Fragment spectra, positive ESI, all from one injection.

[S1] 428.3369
m/z 81.070  3; 93.070  4 (C7H9+); 95.086  4; 107.086  4; 121.101  8; 149.096  13 (C10H13O+); 153.127  4 (C10H17O+); 163.112  6 (C11H15O+); 181.122  10 (C11H17O2+); 347.258  100 (C22H35O3+ (C2H11NO2 lost)); 361.273  6 (C23H37O3+ (CH9NO2 lost)); 379.284  29 (C23H39O4+ (CH7NO lost))
What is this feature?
The ion is C24H46NO5+. Confidence 0.99. Observed at 10.9 min.

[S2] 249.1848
m/z 79.055  4; 81.071  8 (C6H9+ (C10H16O2 lost)); 85.029  33 (C4H5O2+ (C12H20 lost)); 91.055  15 (C7H7+ (C9H18O2 lost)); 93.070  6 (C7H9+ (C9H16O2 lost)); 95.049  4; 95.086  9 (C7H11+ (C9H14O2 lost)); 105.070  18 (C8H9+ (C8H16O2 lost)); 107.049  6 (C7H7O+ (C9H18O lost)); 107.086  7 (C8H11+ (C8H14O2 lost)); 109.065  4 (C7H9O+ (C9H16O lost)); 109.102  7 (C8H13+ (C8H12O2 lost)); 119.049  4; 119.086  10 (C9H11+ (C7H14O2 lost)); 121.065  6 (C8H9O+ (C8H16O lost)); 121.101  4; 123.080  5; 133.065  3; 133.101  6; 135.081  7 (C9H11O+ (C7H14O lost)); 135.117  4; 143.085  3; 145.102  3; 147.081  4 (C10H11O+ (C6H14O lost)); 147.117  6 (C11H15+ (C5H10O2 lost)); 151.075  4; 157.101  4; 165.091  100 (C10H13O2+ (C6H12 lost)); 189.164  4 (C14H21+ (C2H4O2 lost)); 217.159  21 (C15H21O+ (CH4O lost)); 249.185  64 (precursor)
Which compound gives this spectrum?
The ion is C16H25O2+. Confidence 1.00. Observed at 10.9 min.

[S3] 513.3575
m/z 81.071  16 (C6H9+); 93.070  15 (C7H9+); 95.086  23 (C7H11+); 105.070  22 (C8H9+); 107.086  27 (C8H11+); 109.065  14 (C7H9O+); 109.102  16 (C8H13+); 119.086  18 (C9H11+); 121.101  18; 123.081  100; 125.096  15 (C8H13O+); 127.076  32 (C7H11O2+); 131.086  11; 133.101  22; 135.117  16 (C10H15+); 137.096  10 (C9H13O+); 145.101  21; 147.117  17 (C11H15+); 149.096  16 (C10H13O+); 157.101  9 (C12H13+); 159.117  18 (C12H15+); 161.133  10 (C12H17+); 163.112  14 (C11H15O+); 171.117  10 (C13H15+); 173.133  14 (C13H17+); 175.112  10 (C12H15O+); 189.127  9 (C13H17O+); 219.138  19 (C14H19O2+); 247.169  9 (C16H23O2+); 273.186  12 (C18H25O2+); 291.195  9; 305.172  21; 401.230  38; 413.267  16; 483.306  11; 495.346  13
Best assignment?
The ion is C32H49O5+. Confidence 1.00. Observed at 11.0 min.

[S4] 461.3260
m/z 79.055  3; 81.071  7 (C6H9+); 91.055  3; 93.070  11 (C7H9+); 95.086  13 (C7H11+); 105.070  9 (C8H9+); 107.086  17 (C8H11+); 109.065  5 (C7H9O+); 109.102  7 (C8H13+); 119.086  7 (C9H11+); 121.065  3; 121.101  11; 123.081  100; 127.076  15 (C7H11O2+); 131.086  5; 133.101  8; 135.117  14 (C10H15+); 137.096  7 (C9H13O+); 139.076  4; 145.101  10; 147.117  6 (C11H15+); 149.096  5 (C10H13O+); 157.101  4 (C12H13+); 159.117  7 (C12H15+); 161.133  4; 163.112  9 (C11H15O+); 173.132  4; 175.112  4 (C12H15O+); 179.107  3; 187.148  13 (C14H19+); 199.148  4; 219.138  8 (C14H19O2+); 247.170  6 (C16H23O2+); 273.185  6 (C18H25O2+ (C10H20O3 lost)); 291.196  10 (C18H27O3+ (C10H18O2 lost)); 425.303  4
What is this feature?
The ion is C28H45O5+. Confidence 1.00. Observed at 11.0 min.

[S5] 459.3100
m/z 81.070  10 (C6H9+); 93.070  13 (C7H9+); 95.086  15 (C7H11+); 97.065  13 (C6H9O+); 105.070  12 (C8H9+); 107.086  19 (C8H11+); 109.065  9 (C7H9O+); 109.102  11 (C8H13+); 111.081  7 (C7H11O+); 119.086  13 (C9H11+); 121.102  12; 123.081  100; 127.076  32 (C7H11O2+); 131.086  7; 133.101  11; 135.117  10 (C10H15+); 137.096  24 (C9H13O+); 139.075  19 (C8H11O2+); 145.101  16; 147.117  8 (C11H15+); 149.096  13 (C10H13O+); 157.101  8 (C12H13+); 159.117  8 (C12H15+); 161.132  7 (C12H17+); 163.112  19 (C11H15O+); 173.132  8 (C13H17+); 179.107  9 (C11H15O2+); 185.132  7 (C14H17+); 203.143  19 (C14H19O+); 221.153  15 (C14H21O2+); 245.154  10 (C16H21O2+); 247.169  30 (C16H23O2+); 265.179  18 (C16H25O3+ (C12H18O2 lost)); 289.179  7; 423.287  8; 441.298  14
Identity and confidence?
The ion is C28H43O5+. Confidence 1.00. Observed at 11.0 min.

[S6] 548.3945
m/z 81.070  6 (C6H9+); 93.070  5 (C7H9+); 95.086  18 (C7H11+); 99.081  5 (C6H11O+); 105.070  11 (C8H9+); 107.086  10 (C8H11+); 109.065  5 (C7H9O+); 109.102  6 (C8H13+); 119.086  9 (C9H11+); 121.101  11; 123.081  100; 127.076  20 (C7H11O2+); 133.101  8; 135.117  6 (C10H15+); 145.101  7; 147.117  10 (C11H15+); 149.096  6 (C10H13O+); 159.117  8 (C12H15+); 161.133  5 (C12H17+); 163.112  12 (C11H15O+); 173.133  7 (C13H17+); 175.112  7 (C12H15O+); 179.107  5 (C11H15O2+); 189.127  9 (C13H17O+); 199.148  5 (C15H19+); 201.128  6 (C14H17O+); 207.138  12 (C13H19O2+); 219.138  20 (C14H19O2+); 247.169  9 (C16H23O2+); 265.179  9 (C16H25O3+); 273.185  11 (C18H25O2+); 275.201  11 (C18H27O2+); 291.195  35 (C18H27O3+); 477.335  5 (C32H45O3+ (H9NO3 lost)); 495.346  11 (C32H47O4+ (2 H2O + NH3 lost)); 513.357  14 (C32H49O5+ (H2O + NH3 lost))
Which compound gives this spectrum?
Ion C32H54NO6+, likely [M+NH4]+ of C32H50O6; structure open. Confidence 0.98. Observed at 11.0 min.

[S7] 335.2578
m/z 79.055  2 (C6H7+); 81.071  9 (C6H9+); 83.086  3 (C6H11+); 91.055  3 (C7H7+); 93.070  6 (C7H9+); 95.050  3 (C6H7O+); 95.086  9 (C7H11+); 97.065  6 (C6H9O+); 105.070  6 (C8H9+); 107.086  6 (C8H11+); 109.065  54 (C7H9O+); 109.102  5 (C8H13+); 111.081  2 (C7H11O+); 119.086  7 (C9H11+); 121.101  5; 123.081  4; 123.117  2 (C9H15+); 131.085  3; 133.101  6; 135.117  3 (C10H15+); 137.096  2 (C9H13O+ (C12H22O2 lost)); 145.101  4; 147.117  5 (C11H15+ (C10H20O3 lost)); 149.096  4 (C10H13O+ (C11H22O2 lost)); 149.133  3 (C11H17+ (C10H18O3 lost)); 151.112  4 (C10H15O+ (C11H20O2 lost)); 159.117  4 (C12H15+ (C9H20O3 lost)); 161.132  3 (C12H17+ (C9H18O3 lost)); 163.112  2 (C11H15O+ (C10H20O2 lost)); 165.127  11 (C11H17O+ (C10H18O2 lost)); 219.175  2; 261.185  4; 279.195  21; 289.252  2; 317.247  14; 335.258  100 (precursor)
Annotation?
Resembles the [M+H]+ spectrum of FA 18:3 methyl ester (m/z 293.2475); the precursor differs by +C2H2O. 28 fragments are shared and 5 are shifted. So [M+H]+ of C21H34O3. Treat the relationship as a lead only. Observed at 11.0 min.

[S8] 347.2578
m/z 79.055  2 (C6H7+); 81.071  5 (C6H9+); 83.086  3 (C6H11+); 91.055  1; 93.070  4 (C7H9+); 95.086  6 (C7H11+); 97.102  1; 105.070  2 (C8H9+); 107.086  5 (C8H11+); 109.065  3 (C7H9O+); 109.102  3 (C8H13+); 119.086  2 (C9H11+); 121.101  5; 123.081  2; 123.117  1; 131.086  1; 133.101  3; 135.081  4 (C9H11O+); 135.117  3 (C10H15+); 137.096  2 (C9H13O+); 145.101  3; 147.117  2 (C11H15+); 149.096  43 (C10H13O+ (C12H22O2 lost)); 149.132  2 (C11H17+ (C11H18O3 lost)); 151.112  3 (C10H15O+ (C12H20O2 lost)); 159.117  2 (C12H15+ (C10H20O3 lost)); 161.096  1; 161.132  2; 163.112  27 (C11H15O+ (C11H20O2 lost)); 173.133  2; 177.128  4 (C12H17O+ (C10H18O2 lost)); 329.247  5 (C22H33O2+ (H2O lost)); 347.258  100 (precursor)
Identity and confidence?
The ion is C22H35O3+. Confidence 1.00. Observed at 11.0 min.

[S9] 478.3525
m/z 81.071  7 (C6H9+); 93.070  13 (C7H9+); 95.086  15 (C7H11+); 99.081  5 (C6H11O+); 105.070  12 (C8H9+); 107.086  18 (C8H11+); 109.065  7 (C7H9O+); 109.102  8 (C8H13+); 111.081  5 (C7H11O+); 119.086  11 (C9H11+); 121.101  14; 123.081  100; 127.076  22 (C7H11O2+); 131.086  7; 133.101  10; 135.117  15 (C10H15+); 137.096  9 (C9H13O+); 139.075  5 (C8H11O2+); 145.101  17; 147.117  13 (C11H15+); 149.096  8 (C10H13O+); 157.101  6 (C12H13+); 159.117  11 (C12H15+); 161.132  7 (C12H17+); 163.112  10 (C11H15O+); 173.133  6 (C13H17+); 175.112  5 (C12H15O+); 187.148  32 (C14H19+); 199.148  5 (C15H19+); 219.138  19 (C14H19O2+); 247.169  10 (C16H23O2+); 265.176  6; 273.185  10 (C18H25O2+); 291.195  32 (C18H27O3+ (C10H21NO2 lost)); 425.304  11 (C28H41O3+ (2 H2O + NH3 lost)); 443.315  16 (C28H43O4+ (H2O + NH3 lost))
Which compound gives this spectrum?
The ion is C28H48NO5+. Confidence 0.98. Observed at 11.0 min.

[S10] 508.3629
m/z 93.070  9 (C7H9+); 95.086  12 (C7H11+); 97.065  11 (C6H9O+); 105.070  6 (C8H9+); 107.086  12 (C8H11+); 119.086  9 (C9H11+); 121.101  8; 123.081  100; 127.075  30 (C7H11O2+); 133.101  6; 135.117  8 (C10H15+); 137.096  12 (C9H13O+); 139.075  9 (C8H11O2+); 145.101  14; 147.117  6 (C11H15+); 149.096  9 (C10H13O+); 155.107  8 (C9H15O2+); 159.117  6 (C12H15+); 163.112  10 (C11H15O+); 167.070  9 (C9H11O3+); 179.107  10 (C11H15O2+); 185.132  8 (C14H17+); 203.143  15 (C14H19O+); 221.153  26 (C14H21O2+); 225.164  8 (C17H21+); 227.143  13 (C16H19O+); 241.159  7 (C17H21O+); 245.154  9 (C16H21O2+); 247.169  28 (C16H23O2+); 263.180  9 (C20H23+); 265.180  31 (C16H25O3+); 281.190  8; 405.279  16 (C28H37O2+ (CH13NO4 lost)); 423.289  40 (C28H39O3+ (CH11NO3 lost)); 441.300  63 (C28H41O4+ (CH9NO2 lost)); 459.311  8 (C28H43O5+ (CH7NO lost))
Annotation?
The ion is C29H50NO6+. Confidence 0.94. Observed at 11.1 min.

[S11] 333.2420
m/z 79.055  4; 81.070  8 (C6H9+); 83.086  3; 89.060  12; 91.055  4; 93.070  6 (C7H9+); 95.086  5 (C7H11+); 105.070  5 (C8H9+); 107.086  6 (C8H11+); 109.065  5 (C7H9O+); 109.102  4 (C8H13+); 119.086  5 (C9H11+); 121.102  7; 133.101  4; 135.081  4; 135.117  4; 145.101  4; 147.117  4; 149.096  98 (C10H13O+ (C11H20O2 lost)); 151.098  4; 151.111  5 (C10H15O+ (C11H18O2 lost)); 163.112  25 (C11H15O+ (C10H18O2 lost)); 177.128  5 (C12H17O+ (C9H16O2 lost)); 301.216  6 (C20H29O2+ (CH4O lost)); 333.243  100 (precursor)
What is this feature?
The ion is C21H33O3+. Confidence 1.00. Observed at 11.1 min.

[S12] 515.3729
m/z 81.071  11 (C6H9+); 93.070  12 (C7H9+); 95.086  17 (C7H11+); 99.081  11 (C6H11O+); 105.070  13 (C8H9+); 107.086  24 (C8H11+); 109.065  12 (C7H9O+); 109.102  17 (C8H13+); 119.086  11 (C9H11+); 121.101  24; 123.081  100; 123.117  6 (C9H15+); 127.075  28 (C7H11O2+); 133.101  12; 135.117  37 (C10H15+); 137.096  7 (C9H13O+); 139.076  9 (C8H11O2+); 145.101  9; 147.117  11 (C11H15+); 149.096  7 (C10H13O+); 149.133  12 (C11H17+); 151.112  6 (C10H15O+); 159.117  10 (C12H15+); 161.133  9 (C12H17+); 163.112  13 (C11H15O+); 173.132  10 (C13H17+); 175.112  10 (C12H15O+); 175.148  7 (C13H19+); 177.127  7 (C12H17O+); 179.107  8 (C11H15O2+); 199.148  7 (C15H19+); 213.164  7 (C16H21+); 219.138  25 (C14H19O2+); 247.169  11 (C16H23O2+); 273.185  12 (C18H25O2+); 291.195  16 (C18H27O3+)
What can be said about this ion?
The ion is C32H51O5+. Confidence 1.00. Observed at 11.1 min.

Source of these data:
Source given for the study: environmental samples
MS platform: Q Exactive
Extract: PPL solid-phase extraction
Method: positive mode
Setting: sea foam
Material: seawater dissolved organic matter
Study: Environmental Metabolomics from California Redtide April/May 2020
